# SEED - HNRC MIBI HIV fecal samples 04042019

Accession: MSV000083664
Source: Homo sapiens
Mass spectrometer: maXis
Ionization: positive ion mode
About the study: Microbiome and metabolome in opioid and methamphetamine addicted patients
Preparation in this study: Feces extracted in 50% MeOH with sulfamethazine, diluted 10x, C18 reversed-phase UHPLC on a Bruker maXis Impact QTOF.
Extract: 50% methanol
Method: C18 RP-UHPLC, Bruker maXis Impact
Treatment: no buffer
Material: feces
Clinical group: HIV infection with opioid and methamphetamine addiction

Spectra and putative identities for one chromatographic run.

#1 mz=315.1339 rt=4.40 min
85.0271	13	C4H5O2+
184.0996	7
199.0871	11
199.1214	20	C13H15N2+
210.0904	21	C14H12NO+
211.0865	8	C13H11N2O+
212.0931	29	C13H12N2O+•
213.1022	14	C13H13N2O+
225.1051	10
226.1093	11	C14H14N2O+•
227.1165	100	C14H15N2O+ loss of C3H4O3
228.1198	15
239.1189	10
240.0885	14	C14H12N2O2+•
241.0963	9	C14H13N2O2+ loss of C3H6O2
255.1118	49	C15H15N2O2+ loss of C2H4O2
256.1136	10
269.1267	13	C16H17N2O2+ loss of CH2O2
272.1162	16
287.1393	11	C16H19N2O3+ loss of CO
297.1238	8
299.1372	26
Call: C17H19N2O4+; most likely C17H18N2O4 as [M+H]+. No structure assigned.

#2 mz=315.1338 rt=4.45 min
85.0275	38	C4H5O2+
85.0646	14	C5H9O+
136.0767	10
148.0773	17
161.0701	25	C9H9N2O+
174.0929	16
204.1026	9
215.1177	20	C13H15N2O+
225.1012	16	C14H13N2O+ loss of C3H6O3
227.1172	17	C14H15N2O+ loss of C3H4O3
228.0877	8
231.1105	9
237.1019	9	C15H13N2O+ loss of C2H6O3
238.1094	10	C15H14N2O+•
241.0958	14	C14H13N2O2+ loss of C3H6O2
242.1048	21	C14H14N2O2+•
243.1114	100	C14H15N2O2+ loss of C3H4O2
244.1185	22	C14H16N2O2+•
269.1263	26	C16H17N2O2+ loss of CH2O2
287.1394	13
299.1388	20
315.1333	36	C17H19N2O4+ precursor
Call: C17H19N2O4+; most likely C17H18N2O4 as [M+H]+. No structure assigned.

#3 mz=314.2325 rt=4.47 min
83.0846	3
85.0279	100	C4H5O2+
86.0296	4
135.1185	4
144.1004	8	C7H14NO2+
147.1172	3
153.1272	9	C10H17O+
157.0486	11	C7H9O4+
162.1112	3
171.1393	7
212.0949	3
212.2015	7
213.0980	3
225.0961	3
227.1134	4
243.1038	3
255.1599	21
256.1572	3
271.1444	5
285.1232	4
299.1409	4
314.2311	22	C17H32NO4+ precursor
Call: [M+H]+ of CAR 10:1, C17H31NO4 (rule-based lipid annotation). Double-bond position and branching are not determined.

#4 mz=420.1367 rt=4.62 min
127.0347	58
128.0378	10
249.0862	8
267.0945	2
277.0812	100
278.0854	16
295.0924	93	C19H13F2O+
296.0938	18
322.1466	2
344.1189	2
377.1305	10	C19H19F2N2O4+ loss of HNCO
378.1291	3
420.1333	32	C20H20F2N3O5+ precursor
Call: C20H19F2N3O5, seen as [M+H]+; assigned to Dolutegravir, CC1CCOC2Cn3cc(C(=O)NCc4ccc(F)cc4F)c(=O)c(O)c3C(=O)N12. Likely class: Pyridines and derivatives.
Structure candidates for C20H19F2N3O5 [M+H]+, most likely first: Dolutegravir, CC1CCOC2Cn3cc(C(=O)NCc4ccc(F)cc4F)c(=O)c(O)c3C(=O)N12 97%; not listed 3%

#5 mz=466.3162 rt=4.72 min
157.1009	6	C12H13+
158.0805	18	C7H12NO3+ (*C(C)CCC(=O)NCC(=O)O)
159.1164	10	C12H15+
171.1163	6	C13H15+
185.1322	8	C14H17+
199.1476	17	C15H19+
209.1320	27	C16H17+
211.1478	11	C16H19+
213.1633	22	C16H21+
225.1635	9	C17H21+
227.1429	28	C16H19O+
227.1792	13	C17H23+
229.1580	7	C16H21O+
241.1948	8	C18H25+
295.2416	7
319.2419	40	C24H31+
320.2451	11
337.2526	79	C24H33O+
338.2555	23
412.2843	100	C26H38NO3+ loss of 3 H2O
413.2877	33
430.2952	8
Call: [M+H]+ of glycocholic acid (C26H43NO6); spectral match. C(CC(C)C1CCC2C3C(O)CC4CC(O)CCC4(C)C3CC(O)C12C)C(=O)NCC(=O)O

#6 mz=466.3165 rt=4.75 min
145.1008	9	C11H13+
147.1161	9	C11H15+
157.1008	10	C12H13+
158.0808	25	C7H12NO3+ (*C(C)CCC(=O)NCC(=O)O)
159.1164	14	C12H15+
185.1321	11	C14H17+
199.1478	24	C15H19+
209.1322	33	C16H17+
211.1479	15	C16H19+
213.1633	27	C16H21+
225.1636	11	C17H21+
227.1429	35	C16H19O+
227.1790	17	C17H23+
229.1582	9	C16H21O+
241.1946	10	C18H25+
295.2416	9
319.2423	47	C24H31+
320.2449	14
337.2524	86	C24H33O+
338.2557	25
412.2844	100	C26H38NO3+ loss of 3 H2O
413.2879	31
Call: glycocholic acid, C26H43NO6, [M+H]+, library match (level 2). SMILES CC(CCC(=O)NCC(=O)O)C1CCC2C3C(O)CC4CC(O)CCC4(C)C3CC(O)C12C. Class: Lipids and lipid-like molecules / Steroids and steroid derivatives.

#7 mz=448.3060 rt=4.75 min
145.1013	15	C11H13+
147.1166	17	C11H15+
157.1001	17	C12H13+
158.0798	26	C7H12NO3+ (*C(C)CCC(=O)NCC(=O)O)
183.1183	14
185.1323	21	C14H17+
199.1486	38
209.1319	51	C16H17+
211.1474	24	C16H19+
213.1641	43
225.1621	17	C17H21+
227.1422	41	C16H19O+
227.1799	28
229.1597	20
241.1585	15	C17H21O+
241.1960	15
319.2402	57	C24H31+
320.2473	23	C24H32+•
337.2531	83
338.2580	33
412.2844	100	C26H38NO3+ loss of 2 H2O
413.2867	19
Call: Putatively glycocholic acid (C26H43NO6, [M+H-H2O]+): CC(CCC(=O)NCC(=O)O)C1CCC2C3C(O)CC4CC(O)CCC4(C)C3CC(O)C12C. Belongs to Steroids and steroid derivatives.

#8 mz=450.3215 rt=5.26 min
121.1006	11	C9H13+
133.1005	12	C10H13+
135.1160	13	C10H15+
145.1004	11	C11H13+
147.1162	18	C11H15+
149.1321	17	C11H17+
158.0805	27	C7H12NO3+
159.1163	13	C12H15+
161.1317	22	C12H17+
163.1112	11	C11H15O+
175.1475	23	C13H19+
177.1270	18	C12H17O+
189.1629	13	C14H21+
201.1630	41	C15H21+
213.1633	11	C16H21+
215.1790	30	C16H23+
321.2574	41	C24H33+
322.2613	13
339.2678	67	C24H35O+
340.2716	20
414.2997	100	C26H40NO3+ loss of 2 H2O
415.3033	31
Call: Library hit: Glycoursodeoxycholic acid; C26H43NO5; [M+H]+; CC(CCC(=O)NCC(=O)O)C1CCC2C3C(O)CC4CC(O)CCC4(C)C3CCC12C. The isomer glycodeoxycholic acid (CC(CCC(=O)NCC(=O)O)C1CCC2C3CCC4CC(O)CCC4(C)C3CC(O)C12C) fits about as well.

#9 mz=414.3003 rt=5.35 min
109.1005	32	C8H13+
121.1003	36	C9H13+
133.1002	40	C10H13+
135.1167	38	C10H15+
145.1003	30	C11H13+
147.1168	42	C11H15+
149.1317	40	C11H17+
158.0802	52	C7H12NO3+
159.1169	31	C12H15+
161.1319	49	C12H17+
187.1474	29	C14H19+
201.1634	41	C15H21+
211.1482	59	C16H19+
213.1625	32	C16H21+
215.1791	67	C16H23+
227.1801	25
229.1575	39	C16H21O+
229.1947	29	C17H25+
321.2577	82	C24H33+ loss of C2H7NO3
339.2675	100	C24H35O+ loss of C2H5NO2
340.2730	32
414.2996	89	C26H40NO3+ precursor
Call: Composition C26H40NO3+; not identified further. Likely class: Steroids and steroid derivatives. May be an in-source fragment.

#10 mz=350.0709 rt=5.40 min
76.0392	2
91.0521	3
129.0694	26	C10H9+
130.0726	2
158.9758	100	C7H5Cl2+
159.9789	8
160.9730	56
161.9765	2
162.9700	3
196.9918	3
275.0387	17	C16H13Cl2+ loss of C2H5NO2
276.0433	3
277.0352	10
Call: Composition C18H18Cl2NO2+; not identified further.

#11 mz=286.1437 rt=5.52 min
115.0534	22	C9H7+
135.0434	28	C8H7O2+
143.0490	31	C10H7O+
144.0517	5
145.0668	10
151.0958	7
171.0422	29
173.0588	13	C11H9O2+ (*C=CC=Cc1ccc2c(c1)OCO2)
201.0544	100	C12H9O3+ (*C(=O)C=CC=Cc1ccc2c(c1)OCO2)
202.0587	9
Call: Putatively Piperine (C17H19NO3, [M+H]+): O=C(C=CC=Cc1ccc2c(c1)OCO2)N1CCCCC1. Class: Alkaloids and derivatives.

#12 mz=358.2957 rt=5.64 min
81.0697	2
85.0279	100	C4H5O2+
86.0323	5
144.1020	18	C7H14NO2+
145.1079	3
197.1903	17
215.2009	5
299.2216	36	C17H31O4+ loss of C3H9N
300.2263	5
358.2939	74	C20H40NO4+ precursor
Call: CAR 13:0, C20H39NO4, [M+H]+; acylcarnitine by its class-specific fragments.

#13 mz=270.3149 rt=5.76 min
102.1276	3
158.1904	4	C10H24N+
186.2210	72	C12H28N+ loss of C6H12
187.2267	10
270.3152	100	C18H40N+ precursor
Call: Composition C18H40N+; not identified further. Likely class: Organonitrogen compounds.

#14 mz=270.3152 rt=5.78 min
85.1050	5
102.1268	6	C6H16N+
158.1883	9
184.2047	6	C12H26N+ loss of C6H14
186.2216	79	C12H28N+ loss of C6H12
187.2243	9
270.3151	100	C18H40N+ precursor
Call: Composition C18H40N+; not identified further. Likely class: Organonitrogen compounds.

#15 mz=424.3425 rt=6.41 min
81.0695	5	C6H9+
85.0277	71	C4H5O2+
86.0324	4
95.0848	6	C7H11+
109.1000	8	C8H13+
144.1011	13	C7H14NO2+
147.1162	4	C11H15+
149.1325	4	C11H17+
245.2221	8
263.2356	4	C18H31O+
317.1744	3
335.1866	5
424.3436	100	C25H46NO4+ precursor
Call: [M+H]+ of C25H45NO4. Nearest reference: CAR 18:2; the fit is partial.

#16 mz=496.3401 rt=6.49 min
86.0953	4	C5H12N+
104.1065	22	C5H14NO+
105.1106	3
124.9996	5	C2H6O4P+
184.0728	100	C5H15NO4P+
185.0758	7
258.1082	4
313.2740	4	C19H37O3+
478.3283	5	C24H49NO6P+ loss of H2O
496.3412	18	C24H51NO7P+ precursor
Call: Level 3: LPC 16:0 | C24H50NO7P | [M+H]+.

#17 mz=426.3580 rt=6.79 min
81.0725	3
85.0280	100	C4H5O2+
86.0307	4
95.0861	6	C7H11+
111.1174	3
120.0792	11
121.0974	3
144.1021	13	C7H14NO2+
149.1329	5
241.1419	4	C13H21O4+
265.2516	5	C18H33O+
283.1992	3
367.2832	9	C22H39O4+ loss of C3H9N
368.2862	5
426.3567	88	C25H48NO4+ precursor
Call: CAR 18:1, C25H47NO4, [M+H]+; acylcarnitine by its class-specific fragments. The chain is known only by its carbons and double bonds.

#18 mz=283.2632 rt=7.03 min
67.0534	15	C5H7+
69.0697	56	C5H9+
79.0530	37	C6H7+
81.0692	59	C6H9+
83.0849	78	C6H11+
93.0692	87	C7H9+
95.0852	100	C7H11+
97.0641	60	C6H9O+
97.1008	63	C7H13+
107.0845	95	C8H11+
109.0999	45	C8H13+
111.0803	36	C7H11O+
111.1165	20	C8H15+
121.1005	98	C9H13+
125.0946	27
135.1166	91	C10H15+
139.1113	28	C9H15O+
149.1322	71	C11H17+
153.1264	19	C10H17O+
163.1481	35
177.1639	23
247.2429	18
Call: Composition C18H35O2+; not identified further.

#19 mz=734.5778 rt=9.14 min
164.9190	3
252.2651	4
264.2692	18
265.2546	9
270.2798	4
272.2581	11	C16H34NO2+
282.2791	55	C18H36NO+
283.2831	12
300.2884	23	C18H38NO2+
301.2937	4
314.2709	4
318.3023	4
506.4896	2
518.4947	6
536.5044	18	C34H66NO3+
537.5021	6	C38H65O+
554.5142	100	C34H68NO4+
555.5172	42
556.5197	9
572.5262	45
573.5283	14
574.5294	5
Call: C40H80NO10+; most likely C40H79NO10 as [M+H]+. No structure assigned. Likely class: Sphingolipids.

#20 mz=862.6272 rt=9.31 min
252.2688	5	C17H34N+
256.2612	2	C16H34NO+
264.2683	100	C18H34N+
265.2726	22
282.2787	14	C18H36NO+
490.4965	5	C33H64NO+
502.4969	14	C34H64NO+
503.4968	6
504.5098	3	C34H66NO+
520.5081	61	C34H66NO2+
521.5131	25
522.5135	5
844.6171	11
845.6167	6
Call: [M+H]+ of Hex2Cer 18:1;O2/16:0, C46H87NO13; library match, given at the level the spectrum supports. Double-bond positions are not determined.

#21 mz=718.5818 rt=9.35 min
80.9474	7
184.8873	6
256.2641	6
264.2682	33	C18H34N+
265.2525	8	C18H33O+
272.2599	13
282.2784	52	C18H36NO+
283.2840	15
300.2879	49	C18H38NO2+
318.3011	20
520.5112	14
536.5022	78	C34H66NO3+
537.5057	25
538.5199	100	C34H68NO3+
539.5216	47
540.5305	8	C34H70NO3+
554.5153	18
555.5188	5
556.5295	58	C34H70NO4+
557.5413	20
558.5403	5
580.5681	9
Call: C40H80NO9+; most likely C40H79NO9 as [M+H]+. No structure assigned. Likely class: Fatty Acyls.

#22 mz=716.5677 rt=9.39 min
93.0698	3
135.1178	3
184.8841	4
247.2420	9	C18H31+
262.2536	5
264.2679	18	C18H34N+
272.2588	13
273.2606	5
282.2775	24	C18H36NO+
283.2870	10
284.8135	6
518.4969	6
519.4897	5	C38H63+
536.5037	100	C34H66NO3+
537.5065	41
538.5098	15
554.5190	24
555.5141	9	C38H67O2+
556.5253	6
580.5665	3
698.5610	3
713.4356	6
Call: C40H78NO9+; most likely C40H77NO9 as [M+H]+. No structure assigned. Likely class: Sphingolipids.

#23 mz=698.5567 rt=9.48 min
252.2671	17	C17H34N+
253.2703	2
254.2490	3
264.2099	2
264.2685	100	C18H34N+
265.2721	21
266.2782	3
272.2578	3
282.2798	10
283.2775	3
506.4924	4	C33H64NO2+
518.4921	26	C34H64NO2+
519.4985	9
520.5038	6
521.5182	2
536.4996	7	C34H66NO3+
537.5127	2
698.5525	7	C40H76NO8+ precursor
Call: Head-group and chain ions give hexosylceramide: HexCer 18:1;O2/16:1, C40H75NO8, [M+H]+.

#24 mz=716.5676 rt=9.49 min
247.2419	2
252.2687	20	C17H34N+
253.2717	4
264.2685	100	C18H34N+
265.2721	20
266.2772	3
272.2581	5	C16H34NO2+
282.2795	10
283.2825	2
506.4934	7	C33H64NO2+
507.4967	3
518.4929	25	C34H64NO2+
519.4966	10
520.5060	5	C34H66NO2+
536.5036	16	C34H66NO3+
537.5064	6
698.5562	6	C40H76NO8+ loss of H2O
699.5587	3
Call: C40H78NO9+; most likely C40H77NO9 as [M+H]+. No structure assigned. Likely class: Sphingolipids.

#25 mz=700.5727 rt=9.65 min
252.2686	10	C17H34N+
256.2636	3
264.2685	100	C18H34N+
265.2722	19
266.2784	2
282.2790	13	C18H36NO+
283.2815	2
502.4977	7	C34H64NO+
503.5026	2
504.5112	2
520.5067	16	C34H66NO2+
521.5112	7
682.5595	9	C40H76NO7+ loss of H2O
683.5620	3
Call: hexosylceramide; HexCer 18:1;O2/16:0; C40H77NO8; [M+H]+. Double-bond positions are not determined.
